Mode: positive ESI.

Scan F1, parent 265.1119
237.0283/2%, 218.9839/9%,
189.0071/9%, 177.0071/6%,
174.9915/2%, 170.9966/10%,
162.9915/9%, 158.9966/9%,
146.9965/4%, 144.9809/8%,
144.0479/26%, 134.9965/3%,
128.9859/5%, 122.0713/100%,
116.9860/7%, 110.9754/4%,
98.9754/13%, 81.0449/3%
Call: Composition C12H17N4OS+; not identified further. Likely class: Diazines. Retention time: 0.2 min.
Peak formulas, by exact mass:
- m/z 144.0479 C6H10NOS+
- m/z 122.0713 C6H8N3+

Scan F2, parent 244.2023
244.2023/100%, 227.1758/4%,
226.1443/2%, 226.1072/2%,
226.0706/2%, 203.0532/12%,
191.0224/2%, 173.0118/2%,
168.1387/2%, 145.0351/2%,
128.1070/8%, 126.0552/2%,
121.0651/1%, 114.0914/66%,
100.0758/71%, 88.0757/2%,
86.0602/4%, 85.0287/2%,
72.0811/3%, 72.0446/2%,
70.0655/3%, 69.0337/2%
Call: Composition C12H26N3O2+; not identified further. Likely class: Carboxylic acids and derivatives. Retention time: 0.4 min.
Peak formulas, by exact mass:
- m/z 244.2023 C12H26N3O2+ (precursor)
- m/z 227.1758 C12H23N2O2+ (loss of NH3)
- m/z 128.1070 C7H14NO+
- m/z 114.0914 C6H12NO+
- m/z 100.0758 C5H10NO+
- m/z 86.0602 C4H8NO+
- m/z 72.0811 C4H10N+
- m/z 70.0655 C4H8N+

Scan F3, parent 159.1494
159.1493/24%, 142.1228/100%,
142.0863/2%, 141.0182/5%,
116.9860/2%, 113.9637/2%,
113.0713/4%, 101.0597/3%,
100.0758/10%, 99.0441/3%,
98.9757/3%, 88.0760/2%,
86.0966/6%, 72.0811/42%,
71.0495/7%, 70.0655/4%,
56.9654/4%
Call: C8H19N2O+; most likely C8H18N2O as [M+H]+. No structure assigned. Likely class: Carboximidic acids and derivatives. Retention time: 0.4 min.
Candidates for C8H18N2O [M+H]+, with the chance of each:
- CCC=C(O)NCCCCN (in silico) 0.12
- something else 0.88
Peak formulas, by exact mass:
- m/z 159.1493 C8H19N2O+ (precursor)
- m/z 142.1228 C8H16NO+ (loss of NH3)
- m/z 100.0758 C5H10NO+ (loss of C3H9N)
- m/z 86.0966 C5H12N+ (loss of C3H7NO)
- m/z 72.0811 C4H10N+ (loss of C4H9NO)
- m/z 71.0495 C4H7O+ (loss of C4H12N2)
- m/z 70.0655 C4H8N+ (loss of C4H11NO)

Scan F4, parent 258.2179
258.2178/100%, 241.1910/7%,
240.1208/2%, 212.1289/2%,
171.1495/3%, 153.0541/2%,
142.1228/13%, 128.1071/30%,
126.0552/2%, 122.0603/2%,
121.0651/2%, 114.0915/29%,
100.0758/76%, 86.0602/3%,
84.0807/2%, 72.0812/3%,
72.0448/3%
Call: C13H28N3O2+; most likely C13H27N3O2 as [M+H]+. No structure assigned. Retention time: 0.5 min.
Candidates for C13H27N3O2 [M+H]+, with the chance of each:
- CCCC(=O)NCCCCNCCCNC(C)=O (in silico) 0.12
- CCCC(=O)NCCCNCCCCNC(C)=O (in silico) 0.07
- something else 0.81
Peak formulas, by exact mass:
- m/z 258.2178 C13H28N3O2+ (precursor)
- m/z 241.1910 C13H25N2O2+ (loss of NH3)
- m/z 142.1228 C8H16NO+
- m/z 128.1071 C7H14NO+
- m/z 114.0915 C6H12NO+
- m/z 100.0758 C5H10NO+
- m/z 72.0448 C3H6NO+

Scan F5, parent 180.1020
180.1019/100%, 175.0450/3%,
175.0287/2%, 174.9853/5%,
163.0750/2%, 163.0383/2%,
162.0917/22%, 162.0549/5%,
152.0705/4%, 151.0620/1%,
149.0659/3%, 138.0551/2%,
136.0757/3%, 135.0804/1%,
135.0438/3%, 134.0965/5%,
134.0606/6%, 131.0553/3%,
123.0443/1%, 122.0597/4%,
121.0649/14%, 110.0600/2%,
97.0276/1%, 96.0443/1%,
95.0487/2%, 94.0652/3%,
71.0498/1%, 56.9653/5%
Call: C10H14NO2+; most likely C10H13NO2 as [M+H]+. No structure assigned. Retention time: 0.5 min.
Peak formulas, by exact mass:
- m/z 180.1019 C10H14NO2+ (precursor)
- m/z 163.0750 C10H11O2+ (loss of NH3)
- m/z 162.0917 C10H12NO+ (loss of H2O)
- m/z 152.0705 C8H10NO2+ (loss of C2H4)
- m/z 138.0551 C7H8NO2+ (loss of C3H6)
- m/z 136.0757 C8H10NO+ (loss of C2H4O)
- m/z 135.0804 C9H11O+ (loss of CH3NO)
- m/z 135.0438 C8H7O2+ (loss of C2H7N)
- m/z 134.0965 C9H12N+ (loss of CH2O2)
- m/z 134.0606 C8H8NO+ (loss of C2H6O)
- m/z 123.0443 C7H7O2+ (loss of C3H7N)
- m/z 122.0597 C7H8NO+ (loss of C3H6O)
- m/z 121.0649 C8H9O+ (loss of C2H5NO)
- m/z 110.0600 C6H8NO+ (loss of C4H6O)
- m/z 97.0276 C5H5O2+ (loss of C5H9N)
- m/z 96.0443 C5H6NO+ (loss of C5H8O)
- m/z 95.0487 C6H7O+ (loss of C4H7NO)
- m/z 94.0652 C6H8N+ (loss of C4H6O2)
- m/z 71.0498 C4H7O+

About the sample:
Organism: Homo sapiens
Acquired on: Q Exactive
Preparation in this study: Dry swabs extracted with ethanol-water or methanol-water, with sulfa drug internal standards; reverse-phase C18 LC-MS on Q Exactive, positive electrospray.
Clinical group: Staphylococcus aureus device infection
Material: feces swab
Time: day 13
Treatment: bacteriophage therapy with antibiotics
Extract: ethanol-water (9:1)
Method: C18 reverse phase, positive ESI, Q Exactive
Dataset: Bacteriophage
Keywords: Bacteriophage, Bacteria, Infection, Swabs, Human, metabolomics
